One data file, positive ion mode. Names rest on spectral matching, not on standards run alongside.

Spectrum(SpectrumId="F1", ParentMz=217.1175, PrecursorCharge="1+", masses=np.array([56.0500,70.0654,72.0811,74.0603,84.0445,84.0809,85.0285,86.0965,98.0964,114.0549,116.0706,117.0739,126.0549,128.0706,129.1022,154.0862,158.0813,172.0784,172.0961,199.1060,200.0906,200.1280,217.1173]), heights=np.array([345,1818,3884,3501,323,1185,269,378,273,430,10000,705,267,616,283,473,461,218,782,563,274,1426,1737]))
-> C9H17N2O4+; most likely C9H16N2O4 as [M+H]+. No structure assigned. Class: Carboxylic acids and derivatives. Retention time: 0.4 min.
Candidates for C9H16N2O4 [M+H]+, with the chance of each: H-thr-pro-oh, CC(O)C(N)C(=O)N1CCCC1C(=O)O, p=30%; something else, p=70%
Annotated peaks: 70.0654 C4H8N+; 72.0811 C4H10N+; 74.0603 C3H8NO+; 84.0809 C5H10N+; 114.0549 C5H8NO2+; 116.0706 C5H10NO2+; 128.0706 C6H10NO2+ (C3H7NO2 lost); 154.0862 C8H12NO2+ (CH5NO2 lost); 158.0813 C7H12NO3+ (C2H5NO lost); 172.0961 C8H14NO3+ (CH3NO lost); 217.1173 C9H17N2O4+ precursor

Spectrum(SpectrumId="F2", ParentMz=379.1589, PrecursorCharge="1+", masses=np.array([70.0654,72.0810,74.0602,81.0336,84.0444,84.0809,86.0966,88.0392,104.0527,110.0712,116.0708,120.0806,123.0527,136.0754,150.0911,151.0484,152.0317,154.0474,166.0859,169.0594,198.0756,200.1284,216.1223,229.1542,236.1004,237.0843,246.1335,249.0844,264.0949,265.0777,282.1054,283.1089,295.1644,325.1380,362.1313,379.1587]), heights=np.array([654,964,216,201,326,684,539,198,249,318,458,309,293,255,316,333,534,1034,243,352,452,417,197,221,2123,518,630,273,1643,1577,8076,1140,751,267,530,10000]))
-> C15H24N4NaO6+; most likely C15H24N4O6 as [M+Na]+. No structure assigned. Retention time: 0.5 min.
Annotated peaks: 70.0654 C4H8N+; 72.0810 C4H10N+; 84.0444 C4H6NO+; 84.0809 C5H10N+; 86.0966 C5H12N+; 116.0708 C5H10NO2+; 151.0484 C5H8N2NaO2+; 152.0317 C5H7NNaO3+; 154.0474 C5H9NNaO3+; 169.0594 C5H10N2NaO3+; 198.0756 C9H12NO4+; 200.1284 C10H18NO3+; 236.1004 C9H15N3NaO3+; 246.1335 C11H20NO5+; 264.0949 C10H15N3NaO4+; 265.0777 C10H14N2NaO5+; 282.1054 C10H17N3NaO5+ (C5H7NO lost); 362.1313 C15H21N3NaO6+ (NH3 lost); 379.1587 C15H24N4NaO6+ precursor

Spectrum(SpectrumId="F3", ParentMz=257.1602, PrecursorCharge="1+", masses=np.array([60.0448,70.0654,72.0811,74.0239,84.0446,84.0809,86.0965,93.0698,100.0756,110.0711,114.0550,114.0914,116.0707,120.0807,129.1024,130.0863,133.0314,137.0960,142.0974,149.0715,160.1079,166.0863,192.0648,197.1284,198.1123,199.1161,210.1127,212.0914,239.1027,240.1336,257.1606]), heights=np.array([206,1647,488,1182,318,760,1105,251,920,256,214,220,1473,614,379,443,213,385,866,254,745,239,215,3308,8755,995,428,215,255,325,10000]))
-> C11H21N4O3+; most likely C11H20N4O3 as [M+H]+. No structure assigned. Retention time: 0.5 min.
Candidates for C11H20N4O3 [M+H]+, with the chance of each: N=C(N)NCCCCC(=O)N1CCCC1C(=O)O (in silico), p=20%; something else, p=80%
Annotated peaks: 70.0654 C4H8N+; 72.0811 C4H10N+; 74.0239 C2H4NO2+; 84.0809 C5H10N+; 86.0965 C5H12N+; 100.0756 C5H10NO+; 116.0707 C5H10NO2+; 120.0807 C8H10N+; 129.1024 C6H13N2O+; 130.0863 C6H12NO2+; 137.0960 C9H13O+; 142.0974 C6H12N3O+; 160.1079 C6H14N3O2+ (C5H7NO lost); 197.1284 C10H17N2O2+ (CH4N2O lost); 198.1123 C10H16NO3+ (CH5N3 lost); 257.1606 C11H21N4O3+ precursor

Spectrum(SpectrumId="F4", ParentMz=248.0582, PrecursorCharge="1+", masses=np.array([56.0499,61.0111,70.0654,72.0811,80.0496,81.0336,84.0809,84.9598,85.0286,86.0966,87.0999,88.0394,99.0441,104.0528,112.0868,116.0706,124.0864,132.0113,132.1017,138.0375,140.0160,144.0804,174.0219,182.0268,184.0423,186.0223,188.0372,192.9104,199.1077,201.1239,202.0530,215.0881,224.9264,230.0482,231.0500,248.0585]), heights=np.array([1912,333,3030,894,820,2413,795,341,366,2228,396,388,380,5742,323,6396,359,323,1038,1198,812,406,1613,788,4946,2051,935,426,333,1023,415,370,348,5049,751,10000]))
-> Composition C9H14NO5S+; not identified further. Retention time: 0.7 min.
Annotated peaks: 56.0499 C3H6N+; 61.0111 C2H5S+; 70.0654 C4H8N+; 72.0811 C4H10N+; 80.0496 C5H6N+; 81.0336 C5H5O+; 84.0809 C5H10N+; 85.0286 C4H5O2+; 86.0966 C5H12N+; 88.0394 C3H6NO2+; 99.0441 C5H7O2+; 104.0528 C4H10NS+; 116.0706 C5H10NO2+; 132.0113 C4H6NO2S+; 132.1017 C6H14NO2+; 138.0375 C7H8NS+; 140.0160 C6H6NOS+; 174.0219 C6H8NO3S+ (C3H6O2 lost); 182.0268 C8H8NO2S+ (CH6O3 lost); 184.0423 C8H10NO2S+ (CH2O2 + H2O lost); 186.0223 C7H8NO3S+ (C2H6O2 lost); 188.0372 C7H10NO3S+ (C2H4O2 lost); 202.0530 C8H12NO3S+ (CH2O2 lost); 230.0482 C9H12NO4S+ (H2O lost); 248.0585 C9H14NO5S+ precursor

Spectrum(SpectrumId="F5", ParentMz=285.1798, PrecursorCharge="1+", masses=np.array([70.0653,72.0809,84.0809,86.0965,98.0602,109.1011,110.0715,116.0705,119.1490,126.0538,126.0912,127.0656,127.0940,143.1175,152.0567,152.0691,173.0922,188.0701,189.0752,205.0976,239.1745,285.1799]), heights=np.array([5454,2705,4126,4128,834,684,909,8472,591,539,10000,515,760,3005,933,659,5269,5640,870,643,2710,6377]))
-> C14H25N2O4+; most likely C14H24N2O4 as [M+H]+. No structure assigned. Retention time: 0.9 min.
Annotated peaks: 70.0653 C4H8N+; 72.0809 C4H10N+; 84.0809 C5H10N+; 86.0965 C5H12N+; 98.0602 C5H8NO+; 109.1011 C8H13+; 116.0705 C5H10NO2+; 126.0538 C6H8NO2+; 126.0912 C7H12NO+; 143.1175 C7H15N2O+; 173.0922 C7H13N2O3+; 205.0976 C11H13N2O2+ (C3H12O2 lost); 239.1745 C13H23N2O2+ (CH2O2 lost); 285.1799 C14H25N2O4+ precursor

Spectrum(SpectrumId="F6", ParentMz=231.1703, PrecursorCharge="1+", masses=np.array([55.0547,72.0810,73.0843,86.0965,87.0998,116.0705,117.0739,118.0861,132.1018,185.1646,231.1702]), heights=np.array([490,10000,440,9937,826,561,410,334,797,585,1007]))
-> Putatively ValylIsoleucine (C11H22N2O3, [M+H]+): CCC(C)C(NC(=O)C(N)C(C)C)C(=O)O The spectrum does not separate it from Leucylvaline (CC(C)CC(N)C(=O)NC(C(=O)O)C(C)C). Belongs to Organic acids and derivatives > Carboxylic acids and derivatives. Retention time: 0.9 min.
Annotated peaks: 55.0547 C4H7+; 72.0810 C4H10N+; 86.0965 C5H12N+; 116.0705 C5H10NO2+; 132.1018 C6H14NO2+ (C5H9NO lost); 185.1646 C10H21N2O+ (CH2O2 lost); 231.1702 C11H23N2O3+ precursor

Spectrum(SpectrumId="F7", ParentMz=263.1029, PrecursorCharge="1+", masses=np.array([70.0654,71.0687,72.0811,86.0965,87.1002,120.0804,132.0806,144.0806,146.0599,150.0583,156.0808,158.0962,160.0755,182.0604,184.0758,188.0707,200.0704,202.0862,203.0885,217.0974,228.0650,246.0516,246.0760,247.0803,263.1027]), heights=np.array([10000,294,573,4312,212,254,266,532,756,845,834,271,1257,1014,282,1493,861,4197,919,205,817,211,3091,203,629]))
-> C13H15N2O4+; most likely C13H14N2O4 as [M+H]+. No structure assigned. Retention time: 1.3 min.
Annotated peaks: 70.0654 C4H8N+; 72.0811 C4H10N+; 144.0806 C10H10N+; 146.0599 C9H8NO+; 156.0808 C11H10N+; 160.0755 C10H10NO+; 182.0604 C12H8NO+ (CH7NO3 lost); 188.0707 C11H10NO2+ (C2H5NO2 lost); 200.0704 C12H10NO2+ (CH5NO2 lost); 202.0862 C12H12NO2+ (CH3NO2 lost); 228.0650 C13H10NO3+ (H2O + NH3 lost); 246.0760 C13H12NO4+ (NH3 lost); 263.1027 C13H15N2O4+ precursor

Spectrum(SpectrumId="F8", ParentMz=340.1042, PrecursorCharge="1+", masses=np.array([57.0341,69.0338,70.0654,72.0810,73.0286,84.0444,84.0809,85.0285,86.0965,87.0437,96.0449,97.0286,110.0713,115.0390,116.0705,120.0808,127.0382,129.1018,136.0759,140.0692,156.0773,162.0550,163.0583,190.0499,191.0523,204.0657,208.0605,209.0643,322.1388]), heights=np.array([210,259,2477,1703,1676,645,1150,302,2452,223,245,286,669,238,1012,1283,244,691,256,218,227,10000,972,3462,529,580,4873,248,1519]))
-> C15H18NO8+; most likely C15H17NO8 as [M+H]+. No structure assigned. Retention time: 1.9 min.
Annotated peaks: 70.0654 C4H8N+; 72.0810 C4H10N+; 73.0286 C3H5O2+; 84.0444 C4H6NO+; 84.0809 C5H10N+; 86.0965 C5H12N+; 116.0705 C5H10NO2+; 120.0808 C8H10N+; 162.0550 C9H8NO2+; 190.0499 C10H8NO3+; 204.0657 C11H10NO3+; 208.0605 C10H10NO4+

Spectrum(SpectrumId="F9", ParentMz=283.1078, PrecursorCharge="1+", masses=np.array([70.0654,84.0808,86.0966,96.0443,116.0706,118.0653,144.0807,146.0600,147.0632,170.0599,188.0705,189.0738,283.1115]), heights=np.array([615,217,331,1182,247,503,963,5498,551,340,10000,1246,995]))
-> Composition C16H15N2O3+; not identified further. Retention time: 1.9 min.
Candidates for C16H15N2O3 [M]+, with the chance of each: O=C(O)C(Cc1c[nH]c2ccccc12)[n+]1cccc(O)c1 (in silico), p=23%; something else, p=77%
Annotated peaks: 70.0654 C4H8N+; 96.0443 C5H6NO+; 118.0653 C8H8N+; 144.0807 C10H10N+; 146.0600 C9H8NO+; 188.0705 C11H10NO2+ (C5H5NO lost)

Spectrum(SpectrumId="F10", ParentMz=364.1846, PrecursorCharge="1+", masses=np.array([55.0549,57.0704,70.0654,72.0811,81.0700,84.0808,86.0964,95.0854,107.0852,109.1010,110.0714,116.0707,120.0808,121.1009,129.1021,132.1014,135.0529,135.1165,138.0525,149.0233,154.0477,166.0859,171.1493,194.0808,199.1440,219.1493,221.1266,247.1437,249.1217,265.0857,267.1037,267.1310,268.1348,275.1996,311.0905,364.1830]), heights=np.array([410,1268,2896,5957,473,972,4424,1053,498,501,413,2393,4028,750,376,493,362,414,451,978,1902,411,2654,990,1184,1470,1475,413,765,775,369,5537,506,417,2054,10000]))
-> C16H27N3NaO5+; most likely C16H27N3O5 as [M+Na]+. No structure assigned. This ion alone may not settle the call. Retention time: 2.4 min.
Annotated peaks: 55.0549 C4H7+; 57.0704 C4H9+; 70.0654 C4H8N+; 72.0811 C4H10N+; 81.0700 C6H9+; 84.0808 C5H10N+; 86.0964 C5H12N+; 95.0854 C7H11+; 107.0852 C8H11+; 109.1010 C8H13+; 110.0714 C5H8N3+; 116.0707 C5H10NO2+; 120.0808 C8H10N+; 121.1009 C9H13+; 129.1021 C6H13N2O+; 132.1014 C6H14NO2+; 135.0529 C5H8N2NaO+; 135.1165 C10H15+; 138.0525 C5H9NNaO2+; 149.0233 C8H5O3+; 154.0477 C5H9NNaO3+; 166.0859 C9H12NO2+; 171.1493 C9H19N2O+; 194.0808 C10H12NO3+; 199.1440 C10H19N2O2+; 219.1493 C13H19N2O+; 221.1266 C10H18N2NaO2+; 247.1437 C14H19N2O2+; 267.1310 C11H20N2NaO4+ (C5H7NO lost); 364.1830 C16H27N3NaO5+ precursor

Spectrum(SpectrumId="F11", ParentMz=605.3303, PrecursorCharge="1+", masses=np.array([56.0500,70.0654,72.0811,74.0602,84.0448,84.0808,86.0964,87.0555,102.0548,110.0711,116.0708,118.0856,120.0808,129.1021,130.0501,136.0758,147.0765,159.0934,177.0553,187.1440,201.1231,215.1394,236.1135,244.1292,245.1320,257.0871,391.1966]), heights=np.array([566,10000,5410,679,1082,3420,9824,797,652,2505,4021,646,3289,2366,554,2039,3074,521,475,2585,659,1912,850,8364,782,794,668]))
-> C29H45N6O8+; most likely C29H44N6O8 as [M+H]+. No structure assigned. Class: Polypeptides. Retention time: 2.4 min.
Annotated peaks: 56.0500 C3H6N+; 70.0654 C4H8N+; 72.0811 C4H10N+; 74.0602 C3H8NO+; 84.0448 C4H6NO+; 84.0808 C5H10N+; 86.0964 C5H12N+; 87.0555 C3H7N2O+; 102.0548 C4H8NO2+; 110.0711 C5H8N3+; 116.0708 C5H10NO2+; 118.0856 C5H12NO2+; 120.0808 C8H10N+; 129.1021 C6H13N2O+; 130.0501 C5H8NO3+; 136.0758 C8H10NO+; 147.0765 C5H11N2O3+; 177.0553 C10H9O3+; 187.1440 C9H19N2O2+; 201.1231 C9H17N2O3+; 215.1394 C10H19N2O3+; 244.1292 C10H18N3O4+; 257.0871 C9H13N4O5+; 391.1966 C19H27N4O5+

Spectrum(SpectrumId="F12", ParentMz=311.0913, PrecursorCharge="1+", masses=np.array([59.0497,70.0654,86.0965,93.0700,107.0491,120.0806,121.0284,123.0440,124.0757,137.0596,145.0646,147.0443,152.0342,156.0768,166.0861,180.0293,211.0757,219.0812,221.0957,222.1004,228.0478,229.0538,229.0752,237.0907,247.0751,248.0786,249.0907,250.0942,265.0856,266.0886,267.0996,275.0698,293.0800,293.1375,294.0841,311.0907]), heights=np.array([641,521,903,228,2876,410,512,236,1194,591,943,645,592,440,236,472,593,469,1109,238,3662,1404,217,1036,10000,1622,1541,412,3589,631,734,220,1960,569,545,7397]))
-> Composition C18H15O5+; not identified further. Retention time: 2.7 min.
Annotated peaks: 59.0497 C3H7O+; 107.0491 C7H7O+; 121.0284 C7H5O2+; 137.0596 C8H9O2+; 145.0646 C10H9O+; 147.0443 C9H7O2+; 211.0757 C14H11O2+; 219.0812 C16H11O+ (C2H4O4 lost); 221.0957 C16H13O+ (C2H2O4 lost); 237.0907 C16H13O2+ (C2H2O3 lost); 247.0751 C17H11O2+ (CH2O2 + H2O lost); 249.0907 C17H13O2+ (CH2O3 lost); 265.0856 C17H13O3+ (CH2O2 lost); 267.0996 C17H15O3+ (CO2 lost); 293.0800 C18H13O4+ (H2O lost); 311.0907 C18H15O5+ precursor

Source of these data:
Organism: Mus musculus
Acquired on: Q Exactive
Study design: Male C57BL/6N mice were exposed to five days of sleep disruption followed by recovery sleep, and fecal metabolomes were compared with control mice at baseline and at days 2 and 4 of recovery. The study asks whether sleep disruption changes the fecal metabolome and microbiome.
Material: feces
Strain: C57BL/6N
Method: C18 UHPLC, Q Exactive, positive mode
Title: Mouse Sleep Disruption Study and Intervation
Tags: Sleep Disruption
